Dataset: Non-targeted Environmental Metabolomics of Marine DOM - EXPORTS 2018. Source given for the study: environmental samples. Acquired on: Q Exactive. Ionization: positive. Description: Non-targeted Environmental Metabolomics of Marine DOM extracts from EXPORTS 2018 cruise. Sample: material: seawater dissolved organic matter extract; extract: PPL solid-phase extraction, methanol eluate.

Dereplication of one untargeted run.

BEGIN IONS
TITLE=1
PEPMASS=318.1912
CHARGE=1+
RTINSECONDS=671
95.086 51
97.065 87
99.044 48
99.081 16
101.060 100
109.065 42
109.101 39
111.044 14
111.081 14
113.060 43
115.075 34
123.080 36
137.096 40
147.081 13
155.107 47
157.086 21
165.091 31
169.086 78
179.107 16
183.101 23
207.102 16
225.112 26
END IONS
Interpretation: The ion is C15H28NO6+. Confidence 0.94.
Peak formulas, by exact mass: 95.086: C7H11+ | 97.065: C6H9O+ | 99.044: C5H7O2+ | 99.081: C6H11O+ | 101.060: C5H9O2+ | 109.065: C7H9O+ | 109.101: C8H13+ | 111.044: C6H7O2+ | 111.081: C7H11O+ | 113.060: C6H9O2+ | 115.075: C6H11O2+ | 137.096: C9H13O+ | 147.081: C10H11O+ | 155.107: C9H15O2+ | 157.086: C8H13O3+ | 165.091: C10H13O2+ | 169.086: C9H13O3+ | 183.101: C10H15O3+ | 207.102: C12H15O3+ | 225.112: C12H17O4+ (C3H11NO2 lost)

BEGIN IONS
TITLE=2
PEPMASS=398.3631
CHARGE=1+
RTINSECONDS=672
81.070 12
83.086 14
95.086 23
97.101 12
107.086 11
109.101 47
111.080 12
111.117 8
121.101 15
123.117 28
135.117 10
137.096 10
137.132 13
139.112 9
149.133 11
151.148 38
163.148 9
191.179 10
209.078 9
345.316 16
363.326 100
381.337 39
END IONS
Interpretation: Ion C24H48NO3+, likely [M+NH4]+ of C24H44O3; structure open. Confidence 0.95.
Peak formulas, by exact mass: 81.070: C6H9+ | 83.086: C6H11+ | 95.086: C7H11+ | 97.101: C7H13+ | 107.086: C8H11+ | 109.101: C8H13+ | 111.080: C7H11O+ | 111.117: C8H15+ | 121.101: C9H13+ | 123.117: C9H15+ | 135.117: C10H15+ | 137.096: C9H13O+ | 137.132: C10H17+ | 139.112: C9H15O+ | 149.133: C11H17+ | 151.148: C11H19+ | 163.148: C12H19+ | 191.179: C14H23+ | 345.316: C24H41O+ (2 H2O + NH3 lost) | 363.326: C24H43O2+ (H2O + NH3 lost) | 381.337: C24H45O3+ (NH3 lost)

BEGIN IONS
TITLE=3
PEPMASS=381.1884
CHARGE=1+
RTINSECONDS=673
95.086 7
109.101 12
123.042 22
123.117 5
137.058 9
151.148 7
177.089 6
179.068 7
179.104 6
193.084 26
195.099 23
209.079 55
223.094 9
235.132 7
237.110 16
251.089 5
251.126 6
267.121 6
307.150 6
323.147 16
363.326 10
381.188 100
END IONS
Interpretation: Ion C18H30NaO7+, likely [M+Na]+ of C18H30O7; structure open. Confidence 0.93.
Peak formulas, by exact mass: 95.086: C7H11+ | 109.101: C8H13+ | 123.042: C5H8NaO2+ | 123.117: C9H15+ | 137.058: C6H10NaO2+ | 151.148: C11H19+ | 177.089: C9H14NaO2+ | 179.068: C8H12NaO3+ | 179.104: C9H16NaO2+ | 193.084: C9H14NaO3+ | 195.099: C9H16NaO3+ | 209.079: C9H14NaO4+ | 223.094: C10H16NaO4+ | 237.110: C11H18NaO4+ | 251.089: C11H16NaO5+ | 251.126: C12H20NaO4+ | 267.121: C12H20NaO5+ | 323.147: C15H24NaO6+ (C3H6O lost) | 381.188: C18H30NaO7+ precursor

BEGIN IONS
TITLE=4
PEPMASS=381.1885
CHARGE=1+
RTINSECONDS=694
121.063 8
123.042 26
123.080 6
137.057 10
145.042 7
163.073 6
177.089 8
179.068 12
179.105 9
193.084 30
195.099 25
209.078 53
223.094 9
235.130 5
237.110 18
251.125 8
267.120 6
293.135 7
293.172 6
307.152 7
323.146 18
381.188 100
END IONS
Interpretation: Ion C18H30NaO7+, likely [M+Na]+ of C18H30O7; structure open. Confidence 0.96.
Peak formulas, by exact mass: 121.063: C6H10NaO+ | 123.042: C5H8NaO2+ | 137.057: C6H10NaO2+ | 163.073: C8H12NaO2+ | 177.089: C9H14NaO2+ | 179.068: C8H12NaO3+ | 179.105: C9H16NaO2+ | 193.084: C9H14NaO3+ | 195.099: C9H16NaO3+ | 209.078: C9H14NaO4+ | 223.094: C10H16NaO4+ | 235.130: C12H20NaO3+ | 237.110: C11H18NaO4+ | 251.125: C12H20NaO4+ | 267.120: C12H20NaO5+ | 293.135: C14H22NaO5+ (C4H8O2 lost) | 293.172: C15H26NaO4+ (C3H4O3 lost) | 307.152: C15H24NaO5+ (C3H6O2 lost) | 323.146: C15H24NaO6+ (C3H6O lost) | 381.188: C18H30NaO7+ precursor

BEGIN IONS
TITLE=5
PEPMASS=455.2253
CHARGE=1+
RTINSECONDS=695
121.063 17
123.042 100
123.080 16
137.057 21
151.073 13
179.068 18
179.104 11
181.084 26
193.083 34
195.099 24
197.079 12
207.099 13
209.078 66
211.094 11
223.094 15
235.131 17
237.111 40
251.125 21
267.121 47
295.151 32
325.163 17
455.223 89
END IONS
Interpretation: Ion C21H36NaO9+, likely [M+Na]+ of C21H36O9; structure open. Confidence 0.92.
Peak formulas, by exact mass: 121.063: C6H10NaO+ | 123.042: C5H8NaO2+ | 137.057: C6H10NaO2+ | 151.073: C7H12NaO2+ | 179.068: C8H12NaO3+ | 179.104: C9H16NaO2+ | 181.084: C8H14NaO3+ | 193.083: C9H14NaO3+ | 195.099: C9H16NaO3+ | 197.079: C8H14NaO4+ | 207.099: C10H16NaO3+ | 209.078: C9H14NaO4+ | 211.094: C9H16NaO4+ | 223.094: C10H16NaO4+ | 235.131: C12H20NaO3+ | 237.111: C11H18NaO4+ | 251.125: C12H20NaO4+ | 267.121: C12H20NaO5+ | 295.151: C14H24NaO5+ | 325.163: C15H26NaO6+ | 455.223: C21H36NaO9+ precursor

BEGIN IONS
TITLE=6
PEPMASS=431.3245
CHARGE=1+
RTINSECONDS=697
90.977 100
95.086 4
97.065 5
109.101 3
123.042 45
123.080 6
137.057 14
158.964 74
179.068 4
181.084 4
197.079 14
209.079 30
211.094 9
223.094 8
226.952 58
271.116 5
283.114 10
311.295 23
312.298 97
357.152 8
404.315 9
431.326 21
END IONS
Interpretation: No confident match or formula.

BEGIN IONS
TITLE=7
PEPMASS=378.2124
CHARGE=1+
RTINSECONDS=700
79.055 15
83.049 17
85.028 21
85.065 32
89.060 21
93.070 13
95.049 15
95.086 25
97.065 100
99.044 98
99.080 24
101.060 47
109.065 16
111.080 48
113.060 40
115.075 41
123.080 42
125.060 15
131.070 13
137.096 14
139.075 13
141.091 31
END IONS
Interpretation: The ion is C17H32NO8+. Confidence 0.95.
Peak formulas, by exact mass: 79.055: C6H7+ | 83.049: C5H7O+ | 85.028: C4H5O2+ | 85.065: C5H9O+ | 89.060: C4H9O2+ | 93.070: C7H9+ | 95.049: C6H7O+ | 95.086: C7H11+ | 97.065: C6H9O+ | 99.044: C5H7O2+ | 99.080: C6H11O+ | 101.060: C5H9O2+ | 109.065: C7H9O+ | 111.080: C7H11O+ | 113.060: C6H9O2+ | 115.075: C6H11O2+ | 125.060: C7H9O2+ | 131.070: C6H11O3+ | 137.096: C9H13O+ | 139.075: C8H11O2+ | 141.091: C8H13O2+
Candidates for C17H28O8 [M+NH4]+, with the chance of each: C(OCC(COCC1CO1)(COCC1CO1)COCC1CO1)C1CO1 0.25 | not listed 0.75

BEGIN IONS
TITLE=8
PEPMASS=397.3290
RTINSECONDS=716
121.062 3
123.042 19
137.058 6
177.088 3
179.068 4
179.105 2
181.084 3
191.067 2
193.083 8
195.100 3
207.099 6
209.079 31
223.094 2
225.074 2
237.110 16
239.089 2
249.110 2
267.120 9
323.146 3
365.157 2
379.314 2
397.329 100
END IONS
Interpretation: No annotation.

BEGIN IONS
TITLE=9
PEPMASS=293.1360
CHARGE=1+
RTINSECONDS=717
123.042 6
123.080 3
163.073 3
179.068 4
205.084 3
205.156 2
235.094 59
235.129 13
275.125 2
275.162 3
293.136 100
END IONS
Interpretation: Ion C14H22NaO5+, likely [M+Na]+ of C14H22O5; structure open. Confidence 0.97.
Peak formulas, by exact mass: 123.042: C5H8NaO2+ | 163.073: C8H12NaO2+ | 179.068: C8H12NaO3+ | 205.084: C10H14NaO3+ (C4H8O2 lost) | 235.094: C11H16NaO4+ (C3H6O lost) | 293.136: C14H22NaO5+ precursor

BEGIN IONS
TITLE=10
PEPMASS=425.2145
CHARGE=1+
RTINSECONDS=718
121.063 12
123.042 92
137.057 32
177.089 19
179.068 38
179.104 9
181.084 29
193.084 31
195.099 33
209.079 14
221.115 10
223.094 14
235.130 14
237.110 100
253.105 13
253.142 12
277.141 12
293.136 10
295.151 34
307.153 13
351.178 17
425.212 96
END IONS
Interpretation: Ion C20H34NaO8+, likely [M+Na]+ of C20H34O8; structure open. Confidence 0.93.
Peak formulas, by exact mass: 121.063: C6H10NaO+ | 123.042: C5H8NaO2+ | 137.057: C6H10NaO2+ | 177.089: C9H14NaO2+ | 179.068: C8H12NaO3+ | 179.104: C9H16NaO2+ | 181.084: C8H14NaO3+ | 193.084: C9H14NaO3+ | 195.099: C9H16NaO3+ | 209.079: C9H14NaO4+ | 221.115: C11H18NaO3+ | 223.094: C10H16NaO4+ | 235.130: C12H20NaO3+ | 237.110: C11H18NaO4+ | 253.105: C11H18NaO5+ | 253.142: C12H22NaO4+ | 277.141: C14H22NaO4+ | 293.136: C14H22NaO5+ | 295.151: C14H24NaO5+ | 307.153: C15H24NaO5+ | 351.178: C17H28NaO6+ (C3H6O2 lost) | 425.212: C20H34NaO8+ precursor

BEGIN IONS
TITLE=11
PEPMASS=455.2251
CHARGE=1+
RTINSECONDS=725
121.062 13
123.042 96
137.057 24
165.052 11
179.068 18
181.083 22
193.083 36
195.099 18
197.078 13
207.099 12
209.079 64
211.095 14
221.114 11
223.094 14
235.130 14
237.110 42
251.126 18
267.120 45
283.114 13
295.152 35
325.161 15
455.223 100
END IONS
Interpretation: Ion C21H36NaO9+, likely [M+Na]+ of C21H36O9; structure open. Confidence 0.92.
Peak formulas, by exact mass: 121.062: C6H10NaO+ | 123.042: C5H8NaO2+ | 137.057: C6H10NaO2+ | 165.052: C7H10NaO3+ | 179.068: C8H12NaO3+ | 181.083: C8H14NaO3+ | 193.083: C9H14NaO3+ | 195.099: C9H16NaO3+ | 197.078: C8H14NaO4+ | 207.099: C10H16NaO3+ | 209.079: C9H14NaO4+ | 211.095: C9H16NaO4+ | 221.114: C11H18NaO3+ | 223.094: C10H16NaO4+ | 235.130: C12H20NaO3+ | 237.110: C11H18NaO4+ | 251.126: C12H20NaO4+ | 267.120: C12H20NaO5+ | 283.114: C12H20NaO6+ | 295.152: C14H24NaO5+ | 455.223: C21H36NaO9+ precursor

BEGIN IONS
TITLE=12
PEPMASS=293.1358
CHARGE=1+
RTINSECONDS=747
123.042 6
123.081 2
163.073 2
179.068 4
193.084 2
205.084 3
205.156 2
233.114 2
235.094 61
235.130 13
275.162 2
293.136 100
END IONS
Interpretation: Ion C14H22NaO5+, likely [M+Na]+ of C14H22O5; structure open. Confidence 0.98.
Peak formulas, by exact mass: 123.042: C5H8NaO2+ | 179.068: C8H12NaO3+ | 205.084: C10H14NaO3+ (C4H8O2 lost) | 235.094: C11H16NaO4+ (C3H6O lost) | 235.130: C12H20NaO3+ (C2H2O2 lost) | 293.136: C14H22NaO5+ precursor

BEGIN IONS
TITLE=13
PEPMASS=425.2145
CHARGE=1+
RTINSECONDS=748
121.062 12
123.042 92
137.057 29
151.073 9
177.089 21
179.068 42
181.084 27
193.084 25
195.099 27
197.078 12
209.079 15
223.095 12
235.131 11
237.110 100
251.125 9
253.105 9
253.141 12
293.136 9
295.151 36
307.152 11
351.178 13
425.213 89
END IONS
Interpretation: Ion C20H34NaO8+, likely [M+Na]+ of C20H34O8; structure open. Confidence 0.93.
Peak formulas, by exact mass: 121.062: C6H10NaO+ | 123.042: C5H8NaO2+ | 137.057: C6H10NaO2+ | 151.073: C7H12NaO2+ | 177.089: C9H14NaO2+ | 179.068: C8H12NaO3+ | 181.084: C8H14NaO3+ | 193.084: C9H14NaO3+ | 195.099: C9H16NaO3+ | 197.078: C8H14NaO4+ | 209.079: C9H14NaO4+ | 223.095: C10H16NaO4+ | 235.131: C12H20NaO3+ | 237.110: C11H18NaO4+ | 251.125: C12H20NaO4+ | 253.105: C11H18NaO5+ | 253.141: C12H22NaO4+ | 293.136: C14H22NaO5+ | 295.151: C14H24NaO5+ | 307.152: C15H24NaO5+ | 351.178: C17H28NaO6+ (C3H6O2 lost) | 425.213: C20H34NaO8+ precursor

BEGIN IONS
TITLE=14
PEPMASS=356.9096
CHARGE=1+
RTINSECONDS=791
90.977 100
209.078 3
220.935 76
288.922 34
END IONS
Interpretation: Not annotated.

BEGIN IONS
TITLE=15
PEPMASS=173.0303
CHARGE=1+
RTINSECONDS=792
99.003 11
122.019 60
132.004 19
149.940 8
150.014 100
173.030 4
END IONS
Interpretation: No annotation.

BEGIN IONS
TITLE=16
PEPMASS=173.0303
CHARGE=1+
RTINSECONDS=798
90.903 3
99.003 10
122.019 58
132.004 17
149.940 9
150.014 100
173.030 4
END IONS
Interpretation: Unknown.

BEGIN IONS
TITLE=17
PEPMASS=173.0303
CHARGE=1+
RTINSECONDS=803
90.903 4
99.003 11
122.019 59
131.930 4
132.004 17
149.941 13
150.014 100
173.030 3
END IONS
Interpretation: No confident match or formula.

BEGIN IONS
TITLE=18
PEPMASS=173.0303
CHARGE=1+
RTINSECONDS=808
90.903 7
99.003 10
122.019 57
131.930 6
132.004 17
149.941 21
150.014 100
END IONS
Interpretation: Not annotated.

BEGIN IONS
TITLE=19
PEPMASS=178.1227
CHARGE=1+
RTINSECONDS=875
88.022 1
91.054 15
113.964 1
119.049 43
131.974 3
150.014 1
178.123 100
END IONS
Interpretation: The ion is C11H16NO+. Confidence 1.00.
Peak formulas, by exact mass: 91.054: C7H7+ (C4H9NO lost) | 119.049: C8H7O+ (C3H9N lost) | 178.123: C11H16NO+ precursor
Candidates for C11H16NO [M]+, with the chance of each: [(E)-2-(4-hydroxyphenyl)ethenyl]-trimethylazanium, C[N+](C)(C)C=Cc1ccc(O)cc1 0.12 | trimethyl(phenacyl)azanium, C[N+](C)(C)CC(=O)c1ccccc1 0.10 | trimethyl-(4-methylbenzoyl)azanium, Cc1ccc(C(=O)[N+](C)(C)C)cc1 0.06 | (2-formylphenyl)methyl-trimethylazanium, C[N+](C)(C)Cc1ccccc1C=O 0.05 | not listed 0.67
